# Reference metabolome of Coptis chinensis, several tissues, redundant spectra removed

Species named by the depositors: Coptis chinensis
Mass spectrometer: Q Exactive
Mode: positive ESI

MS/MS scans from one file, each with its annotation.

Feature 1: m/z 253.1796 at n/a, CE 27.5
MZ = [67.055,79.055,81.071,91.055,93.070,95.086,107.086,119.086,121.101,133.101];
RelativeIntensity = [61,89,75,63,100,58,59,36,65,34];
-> Composition C15H25O3+; not identified further.
Peak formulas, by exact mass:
- 67.055 C5H7+
- 79.055 C6H7+
- 81.071 C6H9+
- 91.055 C7H7+
- 93.070 C7H9+
- 95.086 C7H11+
- 107.086 C8H11+
- 119.086 C9H11+
- 121.101 C9H13+
- 133.101 C10H13+

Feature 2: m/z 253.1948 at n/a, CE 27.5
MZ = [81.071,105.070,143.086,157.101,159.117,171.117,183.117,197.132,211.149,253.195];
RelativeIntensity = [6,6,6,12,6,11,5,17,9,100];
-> Composition C19H25+; not identified further.
Peak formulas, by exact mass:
- 81.071 C6H9+
- 105.070 C8H9+
- 143.086 C11H11+
- 157.101 C12H13+
- 159.117 C12H15+
- 171.117 C13H15+
- 183.117 C14H15+
- 197.132 C15H17+
- 211.149 C16H19+
- 253.195 C19H25+ precursor

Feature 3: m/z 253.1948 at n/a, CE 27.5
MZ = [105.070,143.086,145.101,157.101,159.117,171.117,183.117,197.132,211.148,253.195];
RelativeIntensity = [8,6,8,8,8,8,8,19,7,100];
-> Composition C19H25+; not identified further.
Chance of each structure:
- 44% Dehydroepiandrosterone, CC12CCC3C(CC=C4CC(O)CCC43C)C1CCC2=O as [M+H-2H2O]+
- 3% Cc1ccc2c(c1)C(O)CC1C2CCC2(C)CCCC12 as [M+H-H2O]+
- 53% none of these
Peak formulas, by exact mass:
- 105.070 C8H9+
- 143.086 C11H11+
- 145.101 C11H13+
- 157.101 C12H13+
- 159.117 C12H15+
- 171.117 C13H15+
- 183.117 C14H15+
- 197.132 C15H17+
- 211.148 C16H19+
- 253.195 C19H25+ precursor

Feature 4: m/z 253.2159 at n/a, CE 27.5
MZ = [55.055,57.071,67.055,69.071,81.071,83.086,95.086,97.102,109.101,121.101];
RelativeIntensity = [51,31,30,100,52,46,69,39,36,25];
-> Composition C16H29O2+; not identified further. Class: Fatty Acyls.
Peak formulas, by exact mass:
- 55.055 C4H7+
- 57.071 C4H9+
- 67.055 C5H7+
- 69.071 C5H9+
- 81.071 C6H9+
- 83.086 C6H11+
- 95.086 C7H11+
- 97.102 C7H13+
- 109.101 C8H13+
- 121.101 C9H13+

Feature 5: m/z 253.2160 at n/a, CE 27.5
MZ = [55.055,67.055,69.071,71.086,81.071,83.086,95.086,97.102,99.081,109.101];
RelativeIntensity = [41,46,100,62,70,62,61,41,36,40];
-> Composition C16H29O2+; not identified further. Class: Fatty Acyls.
Peak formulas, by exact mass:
- 67.055 C5H7+
- 69.071 C5H9+
- 71.086 C5H11+
- 81.071 C6H9+
- 83.086 C6H11+
- 95.086 C7H11+
- 97.102 C7H13+
- 99.081 C6H11O+
- 109.101 C8H13+

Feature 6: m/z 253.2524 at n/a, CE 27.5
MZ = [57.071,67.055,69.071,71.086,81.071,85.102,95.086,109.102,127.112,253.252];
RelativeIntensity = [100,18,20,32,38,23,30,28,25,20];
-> Composition C17H33O+; not identified further. Class: Fatty Acyls.
Peak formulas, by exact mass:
- 57.071 C4H9+
- 67.055 C5H7+
- 69.071 C5H9+
- 71.086 C5H11+
- 81.071 C6H9+
- 85.102 C6H13+
- 95.086 C7H11+
- 109.102 C8H13+
- 127.112 C8H15O+
- 253.252 C17H33O+ precursor

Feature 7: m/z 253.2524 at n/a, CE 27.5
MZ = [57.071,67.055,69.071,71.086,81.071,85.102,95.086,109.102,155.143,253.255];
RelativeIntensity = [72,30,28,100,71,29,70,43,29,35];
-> Composition C17H33O+; not identified further. Class: Fatty Acyls.
Peak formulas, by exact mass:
- 57.071 C4H9+
- 67.055 C5H7+
- 69.071 C5H9+
- 71.086 C5H11+
- 81.071 C6H9+
- 85.102 C6H13+
- 95.086 C7H11+
- 109.102 C8H13+
- 155.143 C10H19O+
- 253.255 C17H33O+ precursor

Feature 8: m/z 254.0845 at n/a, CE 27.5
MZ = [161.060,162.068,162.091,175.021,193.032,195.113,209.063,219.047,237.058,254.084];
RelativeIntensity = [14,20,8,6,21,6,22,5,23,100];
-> Ion formula probably C12H16NO3S+.
Peak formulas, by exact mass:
- 161.060 C10H9O2+
- 162.068 C10H10O2+•
- 162.091 C10H12NO+
- 175.021 C10H7OS+
- 193.032 C10H9O2S+
- 209.063 C11H13O2S+
- 219.047 C12H11O2S+
- 237.058 C12H13O3S+
- 254.084 C12H16NO3S+ precursor

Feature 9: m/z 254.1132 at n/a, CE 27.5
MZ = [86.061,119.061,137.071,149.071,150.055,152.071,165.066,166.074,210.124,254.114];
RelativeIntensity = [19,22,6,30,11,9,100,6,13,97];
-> Composition C11H16N3O4+; not identified further.
Peak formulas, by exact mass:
- 86.061 C4H8NO+
- 119.061 C7H7N2+
- 137.071 C7H9N2O+
- 149.071 C8H9N2O+
- 150.055 C8H8NO2+
- 152.071 C8H10NO2+
- 165.066 C8H9N2O2+
- 210.124 C10H16N3O2+
- 254.114 C11H16N3O4+ precursor

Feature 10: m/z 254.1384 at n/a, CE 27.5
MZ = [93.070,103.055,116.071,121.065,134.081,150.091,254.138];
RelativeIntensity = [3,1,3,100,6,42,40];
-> Ion formula probably C13H20NO4+.
Peak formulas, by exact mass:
- 121.065 C8H9O+
- 134.081 C5H12NO3+
- 150.091 C9H12NO+
- 254.138 C13H20NO4+ precursor

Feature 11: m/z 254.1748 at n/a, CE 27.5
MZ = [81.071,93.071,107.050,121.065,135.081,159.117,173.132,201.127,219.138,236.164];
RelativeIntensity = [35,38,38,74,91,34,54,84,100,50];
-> Composition C14H24NO3+; not identified further.
Peak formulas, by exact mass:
- 81.071 C6H9+
- 93.071 C7H9+
- 107.050 C7H7O+
- 121.065 C8H9O+
- 135.081 C9H11O+
- 159.117 C12H15+
- 173.132 C13H17+
- 201.127 C14H17O+
- 219.138 C14H19O2+
- 236.164 C14H22NO2+

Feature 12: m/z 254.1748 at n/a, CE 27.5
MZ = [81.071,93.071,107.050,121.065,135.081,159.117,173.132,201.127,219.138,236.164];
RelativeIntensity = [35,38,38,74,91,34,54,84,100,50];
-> Composition C14H24NO3+; not identified further.
Peak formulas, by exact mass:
- 81.071 C6H9+
- 93.071 C7H9+
- 107.050 C7H7O+
- 121.065 C8H9O+
- 135.081 C9H11O+
- 159.117 C12H15+
- 173.132 C13H17+
- 201.127 C14H17O+
- 219.138 C14H19O2+
- 236.164 C14H22NO2+

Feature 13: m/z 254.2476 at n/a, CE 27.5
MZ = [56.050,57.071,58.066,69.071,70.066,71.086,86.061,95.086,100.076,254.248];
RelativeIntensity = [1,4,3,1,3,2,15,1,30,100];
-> Composition C16H32NO+; not identified further.
Peak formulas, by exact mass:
- 57.071 C4H9+
- 58.066 C3H8N+
- 70.066 C4H8N+
- 71.086 C5H11+
- 86.061 C4H8NO+
- 100.076 C5H10NO+
- 254.248 C16H32NO+ precursor

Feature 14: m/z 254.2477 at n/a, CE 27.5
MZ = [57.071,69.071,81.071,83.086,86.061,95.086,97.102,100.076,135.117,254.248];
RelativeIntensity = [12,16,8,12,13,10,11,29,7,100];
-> Composition C16H32NO+; not identified further. Class: Fatty Acyls.
Peak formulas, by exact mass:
- 57.071 C4H9+
- 69.071 C5H9+
- 81.071 C6H9+
- 83.086 C6H11+
- 86.061 C4H8NO+
- 95.086 C7H11+
- 97.102 C7H13+
- 100.076 C5H10NO+
- 135.117 C10H15+
- 254.248 C16H32NO+ precursor

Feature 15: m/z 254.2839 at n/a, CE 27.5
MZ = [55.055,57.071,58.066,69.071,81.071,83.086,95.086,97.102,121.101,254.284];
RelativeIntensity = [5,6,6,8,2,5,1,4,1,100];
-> C17H36N+; most likely C17H35N as [M+H]+. No structure assigned.
Chance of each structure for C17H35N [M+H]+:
- 30% Solenopsin, CCCCCCCCCCCC1CCCC(C)N1
- 8% 2-dodecylpiperidine, CCCCCCCCCCCCC1CCCCN1
- 6% 2-tridecylpyrrolidine, CCCCCCCCCCCCCC1CCCN1
- 3% CCCCCCC=CCCCCCCCCNC (in silico)
- 53% none of these
Peak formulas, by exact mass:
- 55.055 C4H7+
- 57.071 C4H9+
- 58.066 C3H8N+
- 69.071 C5H9+
- 81.071 C6H9+
- 83.086 C6H11+
- 95.086 C7H11+
- 97.102 C7H13+
- 254.284 C17H36N+ precursor

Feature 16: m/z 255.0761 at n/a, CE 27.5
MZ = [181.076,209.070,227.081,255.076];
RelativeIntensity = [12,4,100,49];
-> C14H11N2O3+; most likely C14H10N2O3 as [M+H]+. No structure assigned.
Chance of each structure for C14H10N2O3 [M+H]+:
- 15% 9H-Pyrido(3,4-b)indole-3-carboxylic acid, 1-acetyl-, CC(=O)c1nc(C(=O)O)cc2c1[nH]c1ccccc12
- 5% O=C(O)c1cc2c([nH]c3ccccc32)c(C=CO)n1 (in silico)
- 3% 5-methyl-4-oxo-1H-1,10-phenanthroline-2-carboxylic acid, Cc1cc2cccnc2c2[nH]c(C(=O)O)cc(=O)c12
- 77% none of these
Peak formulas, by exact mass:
- 181.076 C12H9N2+
- 227.081 C13H11N2O2+
- 255.076 C14H11N2O3+ precursor

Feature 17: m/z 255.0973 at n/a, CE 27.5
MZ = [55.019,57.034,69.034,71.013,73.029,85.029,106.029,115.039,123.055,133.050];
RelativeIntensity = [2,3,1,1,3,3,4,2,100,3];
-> [M]+ of Nicotinamide riboside (C11H15N2O5); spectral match. NC(=O)c1ccc[n+](C2OC(CO)C(O)C2O)c1. Belongs to Organooxygen compounds.
Peak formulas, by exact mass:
- 55.019 C3H3O+
- 57.034 C3H5O+
- 69.034 C4H5O+
- 73.029 C3H5O2+
- 85.029 C4H5O2+
- 106.029 C6H4NO+
- 115.039 C5H7O3+
- 123.055 C6H7N2O+
- 133.050 C5H9O4+ (*C1OC(CO)C(O)C1O)

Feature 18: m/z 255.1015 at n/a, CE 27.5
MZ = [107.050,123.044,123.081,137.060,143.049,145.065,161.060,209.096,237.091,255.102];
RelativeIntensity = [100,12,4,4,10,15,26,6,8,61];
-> Composition C16H15O3+; not identified further.
Peak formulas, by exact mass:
- 107.050 C7H7O+
- 123.044 C7H7O2+
- 137.060 C8H9O2+
- 143.049 C10H7O+
- 145.065 C10H9O+
- 161.060 C10H9O2+
- 209.096 C15H13O+
- 237.091 C16H13O2+
- 255.102 C16H15O3+ precursor

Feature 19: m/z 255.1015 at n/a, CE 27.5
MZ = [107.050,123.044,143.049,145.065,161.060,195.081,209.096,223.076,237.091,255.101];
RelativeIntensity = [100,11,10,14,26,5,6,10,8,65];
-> C16H15O3+; most likely C16H14O3 as [M+H]+. No structure assigned.
Peak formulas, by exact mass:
- 107.050 C7H7O+
- 123.044 C7H7O2+
- 143.049 C10H7O+
- 145.065 C10H9O+
- 161.060 C10H9O2+
- 195.081 C14H11O+
- 209.096 C15H13O+
- 223.076 C15H11O2+
- 237.091 C16H13O2+
- 255.101 C16H15O3+ precursor

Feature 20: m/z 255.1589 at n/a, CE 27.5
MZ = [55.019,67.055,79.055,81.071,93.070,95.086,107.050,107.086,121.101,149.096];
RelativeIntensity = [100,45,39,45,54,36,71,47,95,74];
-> C14H23O4+; most likely C14H22O4 as [M+H]+. No structure assigned.
Peak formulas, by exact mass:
- 55.019 C3H3O+
- 67.055 C5H7+
- 79.055 C6H7+
- 81.071 C6H9+
- 93.070 C7H9+
- 95.086 C7H11+
- 107.050 C7H7O+
- 107.086 C8H11+
- 121.101 C9H13+
- 149.096 C10H13O+

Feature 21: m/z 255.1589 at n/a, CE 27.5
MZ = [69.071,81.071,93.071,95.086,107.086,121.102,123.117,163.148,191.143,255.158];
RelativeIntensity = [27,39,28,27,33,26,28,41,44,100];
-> Composition C14H23O4+; not identified further.
Peak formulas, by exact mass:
- 69.071 C5H9+
- 81.071 C6H9+
- 93.071 C7H9+
- 95.086 C7H11+
- 107.086 C8H11+
- 121.102 C9H13+
- 123.117 C9H15+
- 163.148 C12H19+
- 191.143 C13H19O+
- 255.158 C14H23O4+ precursor

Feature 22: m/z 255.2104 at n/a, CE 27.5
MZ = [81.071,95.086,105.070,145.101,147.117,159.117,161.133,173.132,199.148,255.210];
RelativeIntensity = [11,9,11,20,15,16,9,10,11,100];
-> Composition C19H27+; not identified further.
Chance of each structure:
- 17% Androsterone, CC12CCC3C(CCC4CC(O)CCC43C)C1CCC2=O as [M+H-2H2O]+
- 16% CC12CCCC1C1=CC=C3C=CCCC3(C)C1CC2 as [M+H]+
- 67% none of these
Peak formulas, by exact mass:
- 81.071 C6H9+
- 95.086 C7H11+
- 105.070 C8H9+
- 145.101 C11H13+
- 147.117 C11H15+
- 159.117 C12H15+
- 161.133 C12H17+
- 173.132 C13H17+
- 199.148 C15H19+
- 255.210 C19H27+ precursor

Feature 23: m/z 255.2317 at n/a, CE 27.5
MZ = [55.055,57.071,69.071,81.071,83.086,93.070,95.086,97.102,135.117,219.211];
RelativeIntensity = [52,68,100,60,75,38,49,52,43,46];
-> Composition C16H31O2+; not identified further. Class: Fatty Acyls.
Peak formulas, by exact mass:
- 55.055 C4H7+
- 57.071 C4H9+
- 69.071 C5H9+
- 81.071 C6H9+
- 83.086 C6H11+
- 93.070 C7H9+
- 95.086 C7H11+
- 97.102 C7H13+
- 135.117 C10H15+
- 219.211 C16H27+

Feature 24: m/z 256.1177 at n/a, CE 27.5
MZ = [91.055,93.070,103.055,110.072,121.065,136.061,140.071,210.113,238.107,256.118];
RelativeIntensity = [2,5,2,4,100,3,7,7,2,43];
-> Composition C12H18NO5+; not identified further. Class: Carboxylic acids and derivatives.
Peak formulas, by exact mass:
- 93.070 C7H9+
- 121.065 C8H9O+
- 140.071 C7H10NO2+
- 210.113 C11H16NO3+
- 256.118 C12H18NO5+ precursor

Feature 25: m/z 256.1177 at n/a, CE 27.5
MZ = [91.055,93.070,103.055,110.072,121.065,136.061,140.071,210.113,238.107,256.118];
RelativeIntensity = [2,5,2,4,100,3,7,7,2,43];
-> Composition C12H18NO5+; not identified further. Class: Carboxylic acids and derivatives.
Peak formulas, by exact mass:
- 93.070 C7H9+
- 121.065 C8H9O+
- 140.071 C7H10NO2+
- 210.113 C11H16NO3+
- 256.118 C12H18NO5+ precursor

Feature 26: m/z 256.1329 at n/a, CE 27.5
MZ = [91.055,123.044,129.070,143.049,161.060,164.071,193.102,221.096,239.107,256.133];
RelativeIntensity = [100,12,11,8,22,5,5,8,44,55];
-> Composition C16H18NO2+; not identified further. Class: Isoquinolines and derivatives.
Peak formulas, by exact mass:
- 91.055 C7H7+
- 123.044 C7H7O2+
- 129.070 C10H9+
- 143.049 C10H7O+
- 161.060 C10H9O2+
- 164.071 C9H10NO2+
- 193.102 C15H13+
- 221.096 C16H13O+
- 239.107 C16H15O2+
- 256.133 C16H18NO2+ precursor

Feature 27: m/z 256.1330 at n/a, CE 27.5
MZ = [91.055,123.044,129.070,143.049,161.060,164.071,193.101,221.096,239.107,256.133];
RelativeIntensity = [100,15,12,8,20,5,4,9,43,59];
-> Composition C16H18NO2+; not identified further. Class: Isoquinolines and derivatives.
Peak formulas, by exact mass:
- 91.055 C7H7+
- 123.044 C7H7O2+
- 129.070 C10H9+
- 143.049 C10H7O+
- 161.060 C10H9O2+
- 164.071 C9H10NO2+
- 193.101 C15H13+
- 221.096 C16H13O+
- 239.107 C16H15O2+
- 256.133 C16H18NO2+ precursor

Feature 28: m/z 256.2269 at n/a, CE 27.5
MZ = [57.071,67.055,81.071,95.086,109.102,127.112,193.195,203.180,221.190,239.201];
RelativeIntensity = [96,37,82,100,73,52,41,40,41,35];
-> Composition C15H30NO2+; not identified further.
Peak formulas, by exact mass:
- 57.071 C4H9+
- 67.055 C5H7+
- 81.071 C6H9+
- 95.086 C7H11+
- 109.102 C8H13+
- 127.112 C8H15O+
- 193.195 C14H25+
- 203.180 C15H23+
- 221.190 C15H25O+
- 239.201 C15H27O2+

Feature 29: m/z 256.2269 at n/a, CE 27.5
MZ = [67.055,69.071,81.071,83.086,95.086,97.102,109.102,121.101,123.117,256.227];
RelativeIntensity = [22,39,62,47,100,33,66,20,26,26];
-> Composition C15H30NO2+; not identified further.
Peak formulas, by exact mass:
- 67.055 C5H7+
- 69.071 C5H9+
- 81.071 C6H9+
- 83.086 C6H11+
- 95.086 C7H11+
- 97.102 C7H13+
- 109.102 C8H13+
- 121.101 C9H13+
- 123.117 C9H15+
- 256.227 C15H30NO2+ precursor

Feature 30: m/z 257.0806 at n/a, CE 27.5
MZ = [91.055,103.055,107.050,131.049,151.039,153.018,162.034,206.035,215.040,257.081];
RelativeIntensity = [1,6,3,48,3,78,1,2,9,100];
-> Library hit: Pinocembrin; C15H12O4; [M+H]+; O=C1CC(c2ccccc2)Oc2cc(O)cc(O)c21. Belongs to Phenylpropanoids and polyketides > Flavonoids.
Peak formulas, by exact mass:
- 103.055 C8H7+
- 107.050 C7H7O+
- 131.049 C9H7O+
- 151.039 C8H7O3+
- 153.018 C7H5O4+
- 257.081 C15H13O4+ precursor

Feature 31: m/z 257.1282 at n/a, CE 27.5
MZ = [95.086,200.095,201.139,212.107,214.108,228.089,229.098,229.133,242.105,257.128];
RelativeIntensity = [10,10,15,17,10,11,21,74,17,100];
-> Composition C15H17N2O2+; not identified further.
Peak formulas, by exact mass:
- 95.086 C7H11+
- 200.095 C12H12N2O+•
- 201.139 C13H17N2+
- 212.107 C14H14NO+
- 228.089 C13H12N2O2+•
- 229.098 C13H13N2O2+
- 229.133 C14H17N2O+
- 242.105 C14H14N2O2+•
- 257.128 C15H17N2O2+ precursor

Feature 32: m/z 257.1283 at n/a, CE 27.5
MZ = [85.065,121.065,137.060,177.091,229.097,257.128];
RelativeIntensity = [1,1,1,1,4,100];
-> Composition C15H17N2O2+; not identified further.
Peak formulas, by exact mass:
- 85.065 C5H9O+
- 121.065 C8H9O+
- 137.060 C8H9O2+
- 177.091 C11H13O2+
- 229.097 C13H13N2O2+
- 257.128 C15H17N2O2+ precursor

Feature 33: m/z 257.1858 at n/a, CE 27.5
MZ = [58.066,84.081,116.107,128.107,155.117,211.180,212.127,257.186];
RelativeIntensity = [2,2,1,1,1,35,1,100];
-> C13H25N2O3+; most likely C13H24N2O3 as [M+H]+. No structure assigned. Class: Carboxylic acids and derivatives.
Peak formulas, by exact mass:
- 58.066 C3H8N+
- 84.081 C5H10N+
- 128.107 C7H14NO+
- 211.180 C12H23N2O+
- 257.186 C13H25N2O3+ precursor

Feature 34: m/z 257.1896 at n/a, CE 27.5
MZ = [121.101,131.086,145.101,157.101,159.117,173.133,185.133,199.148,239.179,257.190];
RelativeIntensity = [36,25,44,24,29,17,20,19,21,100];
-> Composition C18H25O+; not identified further.
Peak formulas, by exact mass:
- 121.101 C9H13+
- 131.086 C10H11+
- 145.101 C11H13+
- 157.101 C12H13+
- 159.117 C12H15+
- 173.133 C13H17+
- 185.133 C14H17+
- 199.148 C15H19+
- 239.179 C18H23+
- 257.190 C18H25O+ precursor

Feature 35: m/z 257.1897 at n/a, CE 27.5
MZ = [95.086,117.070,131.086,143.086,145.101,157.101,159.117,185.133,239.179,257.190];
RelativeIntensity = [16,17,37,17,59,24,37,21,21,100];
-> Composition C18H25O+; not identified further.
Peak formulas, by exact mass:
- 95.086 C7H11+
- 117.070 C9H9+
- 131.086 C10H11+
- 143.086 C11H11+
- 145.101 C11H13+
- 157.101 C12H13+
- 159.117 C12H15+
- 185.133 C14H17+
- 239.179 C18H23+
- 257.190 C18H25O+ precursor

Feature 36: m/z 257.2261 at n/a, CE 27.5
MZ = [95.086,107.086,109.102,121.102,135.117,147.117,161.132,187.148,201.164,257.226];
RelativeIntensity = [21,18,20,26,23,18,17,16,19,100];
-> Composition C19H29+; not identified further.
Peak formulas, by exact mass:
- 95.086 C7H11+
- 107.086 C8H11+
- 109.102 C8H13+
- 121.102 C9H13+
- 135.117 C10H15+
- 147.117 C11H15+
- 161.132 C12H17+
- 187.148 C14H19+
- 201.164 C15H21+
- 257.226 C19H29+ precursor

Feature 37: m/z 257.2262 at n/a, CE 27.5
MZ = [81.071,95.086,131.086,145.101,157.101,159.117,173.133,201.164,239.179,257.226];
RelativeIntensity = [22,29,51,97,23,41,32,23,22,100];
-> Composition C19H29+; not identified further.
Chance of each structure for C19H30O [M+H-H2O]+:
- 17% nonadeca-4,8,10,13,16-pentaen-7-ol, CCC=CCC=CCC=CC=CC(O)CC=CCCC
- 7% CCC=CCC(O)C=CC=CCC=CCC=CCCC (in silico)
- 76% none of these
Peak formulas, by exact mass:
- 81.071 C6H9+
- 95.086 C7H11+
- 131.086 C10H11+
- 145.101 C11H13+
- 157.101 C12H13+
- 159.117 C12H15+
- 173.133 C13H17+
- 201.164 C15H21+
- 257.226 C19H29+ precursor

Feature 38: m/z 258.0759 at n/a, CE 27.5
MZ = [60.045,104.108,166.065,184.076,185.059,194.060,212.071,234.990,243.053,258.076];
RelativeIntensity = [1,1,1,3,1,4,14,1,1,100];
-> C14H12NO4+; most likely C14H11NO4 as [M+H]+. No structure assigned. Class: Quinolines and derivatives.
Chance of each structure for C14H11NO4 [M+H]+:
- 24% Griffithazanone A, CC1C2=C(NC(=O)C1O)C(=O)c1ccccc1C2=O
- 5% 7-hydroxy-4-[5-(hydroxymethyl)furan-2-yl]-1H-quinolin-2-one, OCc1ccc(-c2cc(O)nc3cc(O)ccc23)o1
- 5% 4-[5-(hydroxymethyl)furan-2-yl]quinoline-2,6-diol, OCc1ccc(-c2cc(O)nc3ccc(O)cc23)o1
- 66% none of these
Peak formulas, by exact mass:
- 166.065 C12H8N+
- 184.076 C12H10NO+
- 185.059 C12H9O2+
- 194.060 C13H8NO+
- 212.071 C13H10NO2+
- 258.076 C14H12NO4+ precursor
